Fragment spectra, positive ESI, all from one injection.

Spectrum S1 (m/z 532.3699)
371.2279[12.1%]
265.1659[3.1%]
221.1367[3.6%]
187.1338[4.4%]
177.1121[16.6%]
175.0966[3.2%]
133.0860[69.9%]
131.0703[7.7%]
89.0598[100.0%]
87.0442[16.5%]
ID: Likely formula C24H50O11 ([M+NH4]+, ion C24H54NO11+). Likely class: Organooxygen compounds. tR 370 s.
Peak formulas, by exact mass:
- 371.2279 C16H35O9+
- 187.1338 C10H19O3+
- 177.1121 C8H17O4+
- 133.0860 C6H13O3+
- 131.0703 C6H11O3+
- 89.0598 C4H9O2+
- 87.0442 C4H7O2+
Chance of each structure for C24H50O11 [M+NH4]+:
- CC(CO)OCC(C)OCC(C)OCC(C)OCCOCCOCCOCCOCCOCCO (in silico): 0.08
- CCCCOCCOCCOCCOCCOCCOCCOCCOCCOCCOCCO: 0.08
- CCC(C)OCCOCCOCCOCCOCCOCCOCCOCCOCCOCCO: 0.04
- something else: 0.80

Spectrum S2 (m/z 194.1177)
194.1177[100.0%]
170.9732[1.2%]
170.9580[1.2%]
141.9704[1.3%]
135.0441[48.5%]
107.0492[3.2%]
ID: Ion formula C11H16NO2+; adduct and structure open. tR 367 s.
Peak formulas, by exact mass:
- 194.1177 precursor
- 135.0441 C8H7O2+ loss of C3H9N
- 107.0492 C7H7O+ loss of C4H9NO

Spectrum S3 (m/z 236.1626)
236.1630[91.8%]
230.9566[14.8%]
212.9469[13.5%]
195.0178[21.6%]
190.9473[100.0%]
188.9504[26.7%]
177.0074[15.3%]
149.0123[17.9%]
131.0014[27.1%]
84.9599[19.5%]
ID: Not annotated. tR 401 s.

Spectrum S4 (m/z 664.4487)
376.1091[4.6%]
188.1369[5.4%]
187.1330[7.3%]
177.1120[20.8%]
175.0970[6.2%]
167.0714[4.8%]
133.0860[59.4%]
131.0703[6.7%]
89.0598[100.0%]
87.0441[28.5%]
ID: Likely formula C30H62O14 ([M+NH4]+, ion C30H66NO14+). Likely class: Organooxygen compounds. tR 388 s.
Peak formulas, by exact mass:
- 187.1330 C10H19O3+
- 177.1120 C8H17O4+
- 175.0970 C8H15O4+
- 133.0860 C6H13O3+
- 131.0703 C6H11O3+
- 89.0598 C4H9O2+
- 87.0441 C4H7O2+

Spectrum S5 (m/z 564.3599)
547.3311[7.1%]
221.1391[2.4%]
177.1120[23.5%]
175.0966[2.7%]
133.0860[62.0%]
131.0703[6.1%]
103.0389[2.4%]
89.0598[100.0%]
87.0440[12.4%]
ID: dodecaethylene glycol, C24H50O13, [M+NH4]+, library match (level 2). SMILES OCCOCCOCCOCCOCCOCCOCCOCCOCCOCCOCCOCCO. Belongs to Organooxygen compounds. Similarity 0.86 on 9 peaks. tR 272 s.
Peak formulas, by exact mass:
- 547.3311 C24H51O13+ loss of NH3
- 221.1391 C10H21O5+
- 177.1120 C8H17O4+
- 175.0966 C8H15O4+
- 133.0860 C6H13O3+
- 131.0703 C6H11O3+
- 89.0598 C4H9O2+
- 87.0440 C4H7O2+

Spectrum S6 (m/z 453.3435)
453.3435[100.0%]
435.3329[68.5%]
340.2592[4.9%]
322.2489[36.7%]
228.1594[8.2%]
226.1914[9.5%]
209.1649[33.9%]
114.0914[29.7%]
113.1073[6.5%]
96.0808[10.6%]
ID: Ion formula C24H45N4O4+; adduct and structure open. Likely class: Lactams. tR 266 s.
Peak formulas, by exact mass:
- 453.3435 precursor
- 435.3329 C24H43N4O3+ loss of H2O
- 340.2592 C18H34N3O3+
- 322.2489 C18H32N3O2+
- 228.1594 C12H22NO3+
- 226.1914 C12H24N3O+
- 209.1649 C12H21N2O+
- 114.0914 C6H12NO+
- 113.1073 C6H13N2+
- 96.0808 C6H10N+

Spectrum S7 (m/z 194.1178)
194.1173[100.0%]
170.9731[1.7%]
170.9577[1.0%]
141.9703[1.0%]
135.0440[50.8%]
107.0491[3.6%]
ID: Ion formula C11H16NO2+; adduct and structure open. tR 339 s.
Peak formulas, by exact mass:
- 194.1173 precursor
- 135.0440 C8H7O2+ loss of C3H9N
- 107.0491 C7H7O+ loss of C4H9NO

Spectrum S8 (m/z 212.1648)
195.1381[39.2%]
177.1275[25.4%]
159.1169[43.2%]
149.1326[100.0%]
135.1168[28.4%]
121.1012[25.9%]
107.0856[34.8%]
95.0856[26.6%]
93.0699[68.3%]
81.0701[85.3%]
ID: Ion formula C12H22NO2+; adduct and structure open. tR 410 s.
Peak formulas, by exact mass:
- 195.1381 C12H19O2+ loss of NH3
- 177.1275 C12H17O+ loss of H2O + NH3
- 159.1169 C12H15+ loss of 2 H2O + NH3
- 149.1326 C11H17+ loss of CH5NO2
- 135.1168 C10H15+ loss of C2H7NO2
- 121.1012 C9H13+ loss of C3H9NO2
- 107.0856 C8H11+
- 95.0856 C7H11+
- 93.0699 C7H9+
- 81.0701 C6H9+

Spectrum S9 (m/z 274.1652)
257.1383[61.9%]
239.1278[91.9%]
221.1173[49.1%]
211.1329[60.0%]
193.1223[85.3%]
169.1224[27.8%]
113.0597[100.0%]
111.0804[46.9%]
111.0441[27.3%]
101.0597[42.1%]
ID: Likely formula C13H20O5 ([M+NH4]+, ion C13H24NO5+). tR 310 s.
Peak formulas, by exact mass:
- 257.1383 C13H21O5+ loss of NH3
- 239.1278 C13H19O4+ loss of H2O + NH3
- 221.1173 C13H17O3+ loss of 2 H2O + NH3
- 211.1329 C12H19O3+ loss of CH5NO2
- 193.1223 C12H17O2+ loss of CH7NO3
- 169.1224 C10H17O2+
- 113.0597 C6H9O2+
- 111.0804 C7H11O+
- 111.0441 C6H7O2+
- 101.0597 C5H9O2+
Chance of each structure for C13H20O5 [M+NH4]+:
- CC1CC(C)(C2OC(=O)C(C)C(O)C2C)OC1=O: 0.37
- CC(=O)C1(C)CC2(O)CC(C)(C(C)=O)OC2(C)O1: 0.08
- something else: 0.55

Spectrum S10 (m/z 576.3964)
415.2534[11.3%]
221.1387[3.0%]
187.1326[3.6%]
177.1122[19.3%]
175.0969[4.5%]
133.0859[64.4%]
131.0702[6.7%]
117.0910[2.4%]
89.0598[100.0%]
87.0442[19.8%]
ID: Level 3: related to the [M+NH4]+ ion of undecaethylene glycol, OCCOCCOCCOCCOCCOCCOCCOCCOCCOCCOCCO, with +C4H8 (+56.0626 Da). Formula C26H54O12, [M+NH4]+. The link is tentative. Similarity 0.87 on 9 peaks. tR 376 s.
Peak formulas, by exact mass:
- 221.1387 C10H21O5+
- 187.1326 C10H19O3+
- 177.1122 C8H17O4+
- 175.0969 C8H15O4+
- 133.0859 C6H13O3+
- 131.0702 C6H11O3+
- 89.0598 C4H9O2+
- 87.0442 C4H7O2+

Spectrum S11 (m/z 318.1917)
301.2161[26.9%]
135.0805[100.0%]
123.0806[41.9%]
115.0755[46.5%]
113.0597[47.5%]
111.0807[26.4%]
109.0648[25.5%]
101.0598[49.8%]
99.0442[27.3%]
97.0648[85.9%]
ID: Ion formula C15H28NO6+; adduct and structure open. tR 385 s.
Peak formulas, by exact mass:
- 135.0805 C9H11O+
- 123.0806 C8H11O+
- 115.0755 C6H11O2+
- 113.0597 C6H9O2+
- 111.0807 C7H11O+
- 109.0648 C7H9O+
- 101.0598 C5H9O2+
- 99.0442 C5H7O2+
- 97.0648 C6H9O+

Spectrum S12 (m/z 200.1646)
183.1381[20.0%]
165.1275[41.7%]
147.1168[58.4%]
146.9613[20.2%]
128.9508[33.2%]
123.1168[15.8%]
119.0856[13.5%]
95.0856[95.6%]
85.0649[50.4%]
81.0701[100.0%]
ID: Ion formula C11H22NO2+; adduct and structure open. tR 378 s.
Peak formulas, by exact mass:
- 183.1381 C11H19O2+ loss of NH3
- 165.1275 C11H17O+ loss of H2O + NH3
- 147.1168 C11H15+ loss of 2 H2O + NH3
- 123.1168 C9H15+ loss of C2H7NO2
- 119.0856 C9H11+ loss of C2H11NO2
- 95.0856 C7H11+
- 85.0649 C5H9O+
- 81.0701 C6H9+

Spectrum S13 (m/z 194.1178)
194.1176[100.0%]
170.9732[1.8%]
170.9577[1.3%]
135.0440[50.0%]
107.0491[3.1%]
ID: Ion formula C11H16NO2+; adduct and structure open. tR 354 s.
Peak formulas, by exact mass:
- 194.1176 precursor
- 135.0440 C8H7O2+ loss of C3H9N
- 107.0491 C7H7O+ loss of C4H9NO

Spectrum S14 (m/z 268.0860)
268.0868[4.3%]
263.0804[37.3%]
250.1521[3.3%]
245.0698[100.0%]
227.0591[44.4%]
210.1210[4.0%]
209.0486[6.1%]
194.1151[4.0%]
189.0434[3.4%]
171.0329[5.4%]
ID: No annotation. tR 322 s.

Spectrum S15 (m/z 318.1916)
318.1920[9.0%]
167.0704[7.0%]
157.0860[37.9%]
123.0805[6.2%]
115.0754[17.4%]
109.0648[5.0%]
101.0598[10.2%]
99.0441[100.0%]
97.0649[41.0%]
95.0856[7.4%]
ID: Ion formula C15H28NO6+; adduct and structure open. tR 367 s.
Peak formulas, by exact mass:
- 318.1920 precursor
- 167.0704 C9H11O3+
- 157.0860 C8H13O3+
- 123.0805 C8H11O+
- 115.0754 C6H11O2+
- 109.0648 C7H9O+
- 101.0598 C5H9O2+
- 99.0441 C5H7O2+
- 97.0649 C6H9O+
- 95.0856 C7H11+

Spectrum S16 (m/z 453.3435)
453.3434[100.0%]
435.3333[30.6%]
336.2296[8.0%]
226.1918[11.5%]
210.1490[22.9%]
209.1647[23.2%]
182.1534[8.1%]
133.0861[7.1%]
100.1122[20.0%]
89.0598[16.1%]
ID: Ion formula C24H45N4O4+; adduct and structure open. Likely class: Lactams. tR 287 s.
Peak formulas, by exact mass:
- 453.3434 precursor
- 435.3333 C24H43N4O3+ loss of H2O
- 226.1918 C12H24N3O+
- 210.1490 C12H20NO2+
- 209.1647 C12H21N2O+
- 182.1534 C11H20NO+
- 100.1122 C6H14N+

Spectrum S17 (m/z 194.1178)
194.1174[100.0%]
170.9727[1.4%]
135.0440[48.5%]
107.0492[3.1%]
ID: Ion formula C11H16NO2+; adduct and structure open. tR 381 s.
Peak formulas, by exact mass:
- 194.1174 precursor
- 135.0440 C8H7O2+ loss of C3H9N
- 107.0492 C7H7O+ loss of C4H9NO

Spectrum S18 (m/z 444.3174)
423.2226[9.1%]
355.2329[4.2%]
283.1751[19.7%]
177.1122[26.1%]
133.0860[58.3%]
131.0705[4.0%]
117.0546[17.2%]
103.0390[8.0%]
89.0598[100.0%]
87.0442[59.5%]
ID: Likely formula C20H42O9 ([M+NH4]+, ion C20H46NO9+). Likely class: Organooxygen compounds. tR 354 s.
Peak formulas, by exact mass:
- 355.2329 C16H35O8+ loss of C4H11NO
- 283.1751 C12H27O7+
- 177.1122 C8H17O4+
- 133.0860 C6H13O3+
- 131.0705 C6H11O3+
- 117.0546 C5H9O3+
- 103.0390 C4H7O3+
- 89.0598 C4H9O2+
- 87.0442 C4H7O2+
Chance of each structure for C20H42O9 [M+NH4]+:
- CC(O)COC(C)COC(C)COC(C)COCCOCCOCCOCCO (in silico): 0.12
- CC(CO)OCC(C)OCC(C)OCC(C)OCCOCCOCCOCCO (in silico): 0.09
- something else: 0.79

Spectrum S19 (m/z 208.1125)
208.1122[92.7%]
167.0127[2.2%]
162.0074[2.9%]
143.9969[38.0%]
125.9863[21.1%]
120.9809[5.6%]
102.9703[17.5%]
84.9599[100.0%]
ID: No annotation. tR 371 s.

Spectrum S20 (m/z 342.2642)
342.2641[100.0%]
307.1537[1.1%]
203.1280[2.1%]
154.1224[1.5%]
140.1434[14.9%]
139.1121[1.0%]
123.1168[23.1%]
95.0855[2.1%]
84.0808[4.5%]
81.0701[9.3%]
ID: Ion formula C19H36NO4+; adduct and structure open. Likely class: Fatty Acyls. tR 364 s.
Peak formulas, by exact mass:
- 342.2641 precursor
- 203.1280 C10H19O4+
- 154.1224 C9H16NO+
- 140.1434 C9H18N+
- 139.1121 C9H15O+
- 123.1168 C9H15+
- 95.0855 C7H11+
- 84.0808 C5H10N+
- 81.0701 C6H9+

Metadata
Mass spectrometer: Q Exactive
Study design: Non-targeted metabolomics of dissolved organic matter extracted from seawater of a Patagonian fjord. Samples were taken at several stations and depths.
Sample metadata: run type: blank
Title: DOM - Patagonia Fjord
Accession: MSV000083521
